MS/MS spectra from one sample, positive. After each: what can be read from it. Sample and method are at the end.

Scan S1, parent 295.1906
93.0699:12[C7H9+] 95.0856:19[C7H11+] 107.0856:12[C8H11+] 109.1012:12[C8H13+] 117.0544:16[C5H9O3+] 119.0855:14[C9H11+] 121.1012:19[C9H13+] 125.0596:29[C7H9O2+] 127.1117:22[C8H15O+] 133.1011:17[C10H13+] 137.0597:13[C8H9O2+] 147.1168:12[C11H15+] 155.1064:13[C9H15O2+] 163.1119:18[C11H15O+] 165.0544:12[C9H9O3+] 175.1120:14[C12H15O+] 179.1065:21[C11H15O2+] 183.0655:12[C9H11O4+] 191.1063:15[C12H15O2+] 193.1219:26[C12H17O2+] 209.1172:100[C12H17O3+] 217.1221:13[C14H17O2+] 221.1165:23[C13H17O3+] 249.1847:14[C16H25O2+] 259.1694:13[C17H23O2+] 267.1955:18[C16H27O3+] 277.1799:29[C17H25O3+] 295.1907:20[C17H27O4+ (precursor)]
Result: C17H27O4+; most likely C17H26O4 as [M+H]+. No structure assigned. It comes off at 531 s.

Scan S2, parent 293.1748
219.1382:20[C14H19O2+] 219.1735:10[C15H23O+] 247.1693:24[C16H23O2+] 275.1642:100[C17H23O3+] 293.1748:47[C17H25O4+ (precursor)]
Result: C17H25O4+; most likely C17H24O4 as [M+H]+. No structure assigned. It comes off at 561 s.

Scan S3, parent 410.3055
81.0699:1[C6H9+] 95.0857:1[C7H11+] 101.0596:1[C5H9O2+] 105.0699:1[C8H9+] 107.0855:1[C8H11+] 109.1012:1[C8H13+] 119.0856:1[C9H11+] 123.0804:1[C8H11O+] 124.1119:1[C8H14N+] 126.1277:3[C8H16N+] 131.0854:1[C10H11+] 143.0856:1[C11H11+] 145.1012:1[C11H13+] 155.0855:14[C12H11+] 167.0855:4[C13H11+] 179.0854:1[C14H11+] 181.1012:1[C14H13+] 193.1012:2[C15H13+] 207.1169:1[C16H15+] 219.1178:1[C17H15+] 234.1403:2[C18H18+•] 249.1638:13[C19H21+] 357.2061:1 374.2834:1[C27H36N+] 375.2167:1 392.2949:6[C27H38NO+] 393.1869:1 410.3054:100[C27H40NO2+ (precursor)]
Result: Ion formula C27H40NO2+; adduct and structure open. It comes off at 559 s.

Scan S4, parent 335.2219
81.0701:29[C6H9+] 93.0700:21[C7H9+] 95.0491:17[C6H7O+] 95.0855:34[C7H11+] 105.0700:19[C8H9+] 107.0856:28[C8H11+] 109.0649:23[C7H9O+] 109.1012:28[C8H13+] 119.0855:23[C9H11+] 121.1011:30[C9H13+] 123.0803:22[C8H11O+] 131.0854:19[C10H11+] 133.1012:29[C10H13+] 135.0804:100[C9H11O+] 145.1014:24[C11H13+] 147.1168:21[C11H15+] 149.0959:19[C10H13O+] 151.1117:23[C10H15O+] 159.1165:19[C12H15+] 173.1321:18[C13H17+] 175.1119:16[C12H15O+] 201.1273:18[C14H17O+] 257.1899:30[C18H25O+] 271.2056:40[C19H27O+] 289.2161:23[C19H29O2+] 299.2006:56[C20H27O2+] 317.2094:51 335.2202:36[C20H31O4+ (precursor)]
Result: Ion formula C20H31O4+; adduct and structure open. It comes off at 571 s.
Structure candidates for C20H30O4 [M+H]+, most likely first: 0.06 Phomactin A, CC1=CCCC2(C)OC3CC(C)C(C)(CC1)C1=C3C(O)(OC1)C2O; 0.05 CC(C)=C1CCC2(C)CCC3(OC(CC3C)CC3(C)OC3C1=O)O2; 0.03 phomactin F, CC1CC=C2C(=O)C3OC3(C)CCC3OC3(C)CCC1(C)C2(C)O; 0.03 Phomactin U, CC1C2=CC(O)C(C)C1(C)CCC1(C)OC1CCC1(C)OC1C2=O; 0.83 not listed

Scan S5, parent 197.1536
81.0700:16[C6H9+] 83.0856:21[C6H11+] 95.0855:71[C7H11+] 99.0804:12[C6H11O+] 109.1011:6[C8H13+] 123.0442:5 123.0803:78[C8H11O+] 137.1324:59[C10H17+] 141.0909:100[C8H13O2+] 151.1481:8[C11H19+] 155.1430:55[C10H19O+] 165.0546:6 169.1586:5[C11H21O+] 197.1534:25[C12H21O2+ (precursor)]
Result: Ion formula C12H21O2+; adduct and structure open. It comes off at 575 s.

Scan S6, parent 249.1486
85.0649:100[C5H9O+] 107.0491:6[C7H7O+] 135.0803:22[C9H11O+] 149.0597:21[C9H9O2+] 175.1117:16[C12H15O+] 231.1380:6[C15H19O2+] 249.1485:9[C15H21O3+ (precursor)]
Result: Ion formula C15H21O3+; adduct and structure open. It comes off at 586 s.

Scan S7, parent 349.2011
95.0855:11[C7H11+] 107.0855:11[C8H11+] 109.1012:13[C8H13+] 119.0855:12[C9H11+] 121.1012:11[C9H13+] 123.0804:9[C8H11O+] 123.1168:12[C9H15+] 133.1010:10[C10H13+] 159.1169:16[C12H15+] 171.1168:14[C13H15+] 173.1325:11[C13H17+] 185.1324:14[C14H17+] 215.1070:10[C14H15O2+] 215.1793:25[C16H23+] 225.1637:15[C17H21+] 243.1745:33[C17H23O+] 271.1697:32[C18H23O2+] 272.1282:11 275.2007:30[C18H27O2+] 285.1853:16[C19H25O2+] 289.1800:100[C18H25O3+] 303.1967:31 313.1794:10[C20H25O3+] 314.1769:18 321.2043:32 331.1882:11 332.1920:13 349.2008:59[C20H29O5+ (precursor)]
Result: C20H29O5+; most likely C20H28O5 as [M+H]+. No structure assigned. It comes off at 591 s.

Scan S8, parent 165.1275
79.0544:4[C6H7+] 81.0700:20[C6H9+] 83.0604:3 91.0541:4[C7H7+] 93.0699:5[C7H9+] 95.0491:6[C6H7O+] 95.0855:10[C7H11+] 97.0649:4[C6H9O+] 105.0699:14[C8H9+] 107.0855:23[C8H11+] 109.0648:64[C7H9O+] 109.1011:3[C8H13+] 119.0855:9[C9H11+] 121.1011:18[C9H13+] 123.0804:8[C8H11O+] 123.1168:5[C9H15+] 147.1166:8[C11H15+] 148.0866:4 165.1273:100[C11H17O+ (precursor)]
Result: Ion formula C11H17O+; adduct and structure open. It comes off at 533 s.

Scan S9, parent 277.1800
81.0700:18[C6H9+] 93.0699:10[C7H9+] 95.0855:10[C7H11+] 105.0698:9[C8H9+] 107.0855:16[C8H11+] 109.0648:12[C7H9O+] 111.0441:15[C6H7O2+] 119.0855:12[C9H11+] 133.1010:11[C10H13+] 135.0803:10[C9H11O+] 135.1167:9[C10H15+] 137.0596:100[C8H9O2+] 147.1167:11[C11H15+] 149.0960:11[C10H13O+] 157.1013:11[C12H13+] 159.1168:12[C12H15+] 161.0961:17[C11H13O+] 175.0755:11[C11H11O2+] 175.1115:17[C12H15O+] 201.1271:9[C14H17O+] 213.1636:14[C16H21+] 217.1221:19[C14H17O2+] 219.1384:9[C14H19O2+] 231.1374:11[C15H19O2+] 231.1743:14[C16H23O+] 259.1349:14 259.1694:25[C17H23O2+] 277.1791:48[C17H25O3+ (precursor)]
Result: Ion formula C17H25O3+; adduct and structure open. It comes off at 536 s.

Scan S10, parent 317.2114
83.0493:11[C5H7O+] 93.0698:14[C7H9+] 95.0855:13[C7H11+] 97.0648:13[C6H9O+] 105.0698:11[C8H9+] 107.0855:14[C8H11+] 109.1011:10[C8H13+] 119.0854:13[C9H11+] 121.1011:20[C9H13+] 133.1011:16[C10H13+] 145.1011:14[C11H13+] 149.0961:100[C10H13O+] 159.1168:12[C12H15+] 161.0960:12[C11H13O+] 163.1117:18[C11H15O+] 173.1323:11[C13H17+] 175.1117:22[C12H15O+] 181.1221:25[C11H17O2+] 185.1322:11[C14H17+] 187.1116:14[C13H15O+] 201.1272:18[C14H17O+] 271.1694:12[C18H23O2+] 271.2054:15[C19H27O+] 273.1849:11[C18H25O2+] 281.1902:13[C20H25O+] 299.1645:13 299.2008:23[C20H27O2+] 317.2116:85[C20H29O3+ (precursor)]
Result: Ion formula C20H29O3+; adduct and structure open. It comes off at 541 s.

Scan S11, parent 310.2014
95.0855:5[C7H11+] 109.1011:13[C8H13+] 135.0804:9[C9H11O+] 137.0961:7[C9H13O+] 139.0753:11[C8H11O2+] 149.1325:9[C11H17+] 151.1480:9[C11H19+] 167.1429:7[C11H19O+] 181.0858:5[C10H13O3+] 191.1065:4[C12H15O2+] 191.1429:5[C13H19O+] 193.1586:7[C13H21O+] 195.1378:100[C12H19O2+] 229.1949:6 237.1481:4[C14H21O3+] 254.1386:5[C13H20NO4+] 265.1440:8[C15H21O4+] 265.1798:33[C16H25O3+] 269.1747:44[C15H25O4+] 275.1648:4[C17H23O3+] 275.2004:7 293.1751:11[C17H25O4+]
Result: Ion formula C17H28NO4+; adduct and structure open. It comes off at 589 s.

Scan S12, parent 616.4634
99.0803:4[C6H11O+] 115.0753:10[C6H11O2+] 117.0910:100[C6H13O2+] 175.1328:43[C9H19O3+] 233.1746:14[C12H25O4+]
Result: PPG (10), CC(O)COC(C)COC(C)COC(C)COC(C)COC(C)COC(C)COC(C)COC(C)COC(C)CO or a close isomer (C30H62O11, [M+NH4]+). It comes off at 543 s.
Structure candidates for C30H62O11 [M+NH4]+, most likely first: 0.48 PPG (10), CC(O)COC(C)COC(C)COC(C)COC(C)COC(C)COC(C)COC(C)COC(C)COC(C)CO; 0.10 CC(O)COC(C)COC(C)COC(C)COC(C)COCC(C)OCC(C)OCC(C)OCC(C)OCC(C)O; 0.42 not listed

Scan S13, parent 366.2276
95.0855:9[C7H11+] 107.0854:6[C8H11+] 109.1011:7[C8H13+] 121.1010:5[C9H13+] 123.1168:5[C9H15+] 133.1011:5[C10H13+] 159.1167:9[C12H15+] 171.1163:5[C13H15+] 173.1324:9[C13H17+] 201.1273:6[C14H17O+] 215.1796:31[C16H23+] 239.1788:5[C18H23+] 243.1742:18[C17H23O+] 247.1694:5[C16H23O2+] 257.1900:13[C18H25O+] 259.2055:5[C18H27O+] 261.1849:29[C17H25O2+] 267.1732:6 271.1691:5[C18H23O2+] 275.2006:7[C18H27O2+] 285.1844:24[C19H25O2+] 289.1797:6[C18H25O3+] 295.1693:7[C20H23O2+] 303.1953:45[C19H27O3+] 313.1799:18[C20H25O3+] 321.2061:100[C19H29O4+] 331.1904:48[C20H27O4+] 349.2012:28[C20H29O5+]
Result: C20H32NO5+; most likely C20H28O5 as [M+NH4]+. No structure assigned. It comes off at 566 s.

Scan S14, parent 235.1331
93.0699:2[C7H9+] 95.0855:2[C7H11+] 105.0699:2[C8H9+] 107.0854:2[C8H11+] 109.0648:2[C7H9O+] 119.0854:3[C9H11+] 133.1011:2[C10H13+] 147.0804:2[C10H11O+] 147.1167:2[C11H15+] 151.0753:6[C9H11O2+] 159.1168:2[C12H15+] 161.0597:27[C10H9O2+] 161.0958:2[C11H13O+] 161.1323:2[C12H17+] 162.0674:1 165.0547:2[C9H9O3+] 175.0753:3[C11H11O2+] 175.1116:4[C12H15O+] 175.1479:2 179.0704:4[C10H11O3+] 189.1273:7[C13H17O+] 189.1634:1 193.0858:6[C11H13O3+] 193.1221:2[C12H17O2+] 207.1375:2[C13H19O2+] 217.1224:11[C14H17O2+] 217.1562:2 235.1329:100[C14H19O3+ (precursor)]
Result: Ion formula C14H19O3+; adduct and structure open. It comes off at 576 s.

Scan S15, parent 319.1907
81.0701:15[C6H9+] 93.0698:15[C7H9+] 95.0856:19[C7H11+] 105.0698:13[C8H9+] 107.0855:24[C8H11+] 109.1012:19 119.0856:23[C9H11+] 121.1011:20[C9H13+] 133.1010:20[C10H13+] 145.1012:25[C11H13+] 147.1167:17[C11H15+] 149.0960:14[C10H13O+] 157.1013:15 159.1169:25[C12H15+] 171.1168:28[C13H15+] 173.1324:22[C13H17+] 185.1322:19[C14H17+] 187.1480:22[C14H19+] 227.1793:33[C17H23+] 233.1532:21[C15H21O2+] 245.1902:28[C17H25O+] 255.1742:36[C18H23O+] 259.1696:12[C17H23O2+] 273.1846:56[C18H25O2+] 283.1690:15[C19H23O2+] 301.1799:62[C19H25O3+] 301.2155:19 319.1899:100[C19H27O4+ (precursor)]
Result: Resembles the [M+H-H2O]+ spectrum of artemisinin (CC1CCC2C(C)C(=O)OC3OC4(C)CCC1C32OO4, m/z 265.1434); the precursor differs by +C4H6. Ion formula C19H27O4+. The scaffold is a hypothesis. It comes off at 540 s.

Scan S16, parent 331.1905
81.0700:18[C6H9+] 93.0699:12[C7H9+] 95.0855:15[C7H11+] 107.0855:18[C8H11+] 109.1011:12[C8H13+] 119.0853:14[C9H11+] 121.1011:15[C9H13+] 133.1014:11[C10H13+] 145.1012:13[C11H13+] 147.1170:11[C11H15+] 149.0961:12[C10H13O+] 157.1012:11[C12H13+] 159.1172:11[C12H15+] 161.0960:14[C11H13O+] 225.1277:13[C16H17O+] 229.1223:11[C15H17O2+] 239.1795:11[C18H23+] 243.1376:12[C16H19O2+] 257.1896:13[C18H25O+] 267.1742:23[C19H23O+] 271.1690:13[C18H23O2+] 285.1494:12[C18H21O3+] 285.1847:31[C19H25O2+] 295.1691:14[C20H23O2+] 295.2270:16 313.1430:15 313.1797:47[C20H25O3+] 331.1901:100[C20H27O4+ (precursor)]
Result: Ion formula C20H27O4+; adduct and structure open. It comes off at 542 s.

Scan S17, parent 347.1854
81.0700:10[C6H9+] 95.0855:11[C7H11+] 107.0855:14[C8H11+] 109.0649:8[C7H9O+] 109.1012:10[C8H13+] 119.0854:12[C9H11+] 121.1011:12[C9H13+] 133.1012:13[C10H13+] 145.1013:11[C11H13+] 147.1168:9[C11H15+] 157.1015:14[C12H13+] 159.1169:11[C12H15+] 161.0957:10[C11H13O+] 171.1169:14[C13H15+] 173.0961:9[C12H13O+] 173.1323:9[C13H17+] 185.1325:18[C14H17+] 187.1117:9[C13H15O+] 213.1273:10[C15H17O+] 255.1745:12[C18H23O+] 269.1535:13[C18H21O2+] 283.1692:15[C19H23O2+] 287.1641:13[C18H23O3+] 301.1806:13[C19H25O3+] 311.1639:12[C20H23O3+] 329.1739:25[C20H25O4+] 329.2116:14 347.1839:100[C20H27O5+ (precursor)]
Result: Ion formula C20H27O5+; adduct and structure open. It comes off at 556 s.

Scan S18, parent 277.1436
93.0698:4[C7H9+] 107.0855:8[C8H11+] 109.1014:5[C8H13+] 119.0855:4[C9H11+] 133.1013:4[C10H13+] 135.0804:5[C9H11O+] 149.0234:100[C8H5O3+] 161.0597:4[C10H9O2+] 161.0962:8[C11H13O+] 175.0754:13[C11H11O2+] 203.0701:13[C12H11O3+] 217.1212:4 217.1585:9 231.1747:4 259.1331:6[C16H19O3+] 259.1694:7 277.1444:9[C16H21O4+ (precursor)]
Result: Ion formula C16H21O4+; adduct and structure open. It comes off at 558 s.

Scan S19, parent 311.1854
109.0648:5[C7H9O+] 149.0961:4[C10H13O+] 159.0806:5[C11H11O+] 173.0961:10 191.1065:8[C12H15O2+] 201.0909:17 219.1015:11 233.1537:7[C15H21O2+] 247.1693:18[C16H23O2+] 249.1849:6[C16H25O2+] 257.1538:4[C17H21O2+] 275.1641:100[C17H23O3+] 293.1759:25 311.1881:16[C17H27O5+ (precursor)]
Result: C17H27O5+; most likely C17H26O5 as [M+H]+. No structure assigned. It comes off at 530 s.

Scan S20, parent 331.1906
95.0855:11[C7H11+] 105.0699:8[C8H9+] 107.0855:10[C8H11+] 109.1012:9[C8H13+] 119.0854:11[C9H11+] 123.0804:8[C8H11O+] 133.1012:8[C10H13+] 135.0805:7[C9H11O+] 145.1011:11[C11H13+] 157.1012:8[C12H13+] 159.1170:8[C12H15+] 161.0962:8[C11H13O+] 167.1064:9[C10H15O2+] 171.1166:9[C13H15+] 187.1118:10[C13H15O+] 187.1481:23[C14H19+] 225.1279:9[C16H17O+] 229.1584:23[C16H21O+] 267.1741:13[C19H23O+] 271.1335:8[C17H19O3+] 271.1693:25[C18H23O2+] 285.1489:15[C18H21O3+] 285.1850:31[C19H25O2+] 295.1693:17[C20H23O2+] 303.1953:15[C19H27O3+] 313.1432:17 313.1799:41[C20H25O3+] 331.1904:100[C20H27O4+ (precursor)]
Result: Ion formula C20H27O4+; adduct and structure open. It comes off at 527 s.

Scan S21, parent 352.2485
81.0700:6[C6H9+] 95.0855:10[C7H11+] 101.0598:100[C5H9O2+] 107.0856:8[C8H11+] 109.1013:6[C8H13+] 119.0855:8[C9H11+] 121.1012:7[C9H13+] 123.1168:6[C9H15+] 133.1012:37[C10H13+] 145.1009:6[C11H13+] 147.1170:9[C11H15+] 151.1118:8[C10H15O+] 159.1165:8[C12H15+] 171.1170:7[C13H15+] 173.1324:35[C13H17+] 185.1535:72[C11H21O2+] 187.1481:8[C14H19+] 189.1636:12[C14H21+] 191.1430:13[C13H19O+] 271.2060:13[C19H27O+] 289.1802:16[C18H25O3+] 289.2161:10[C19H29O2+] 299.2004:28[C20H27O2+] 317.1746:6 317.2106:49[C20H29O3+] 334.1778:6 335.1846:8 335.2209:37[C20H31O4+]
Result: C20H34NO4+; most likely C20H30O4 as [M+NH4]+. No structure assigned. It comes off at 583 s.

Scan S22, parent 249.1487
81.0699:6[C6H9+] 85.0649:83[C5H9O+] 93.0698:5[C7H9+] 95.0855:8[C7H11+] 105.0699:7[C8H9+] 107.0854:7[C8H11+] 119.0854:10[C9H11+] 121.0283:12[C7H5O2+] 121.0649:6[C8H9O+] 121.1011:6[C9H13+] 133.1011:9[C10H13+] 135.0802:7[C9H11O+] 137.0600:8[C8H9O2+] 147.0802:7[C10H11O+] 147.1166:7[C11H15+] 149.0597:100[C9H9O2+] 157.1013:6[C12H13+] 161.0961:10[C11H13O+] 175.1116:32[C12H15O+] 189.1275:14[C13H17O+] 189.1630:6 193.1222:17[C12H17O2+] 203.1433:7[C14H19O+] 217.1225:23[C14H17O2+] 217.1580:12 231.1377:9[C15H19O2+] 231.1736:7 249.1485:43[C15H21O3+ (precursor)]
Result: Ion formula C15H21O3+; adduct and structure open. It comes off at 592 s.

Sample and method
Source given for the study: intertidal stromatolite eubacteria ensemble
MS platform: Q Exactive
Site: S1
Method: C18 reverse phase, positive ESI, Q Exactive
Setting: stromatolite barrage pool
Material: pool water (dissolved organic matter)
Extract: methanol (100%)
Project: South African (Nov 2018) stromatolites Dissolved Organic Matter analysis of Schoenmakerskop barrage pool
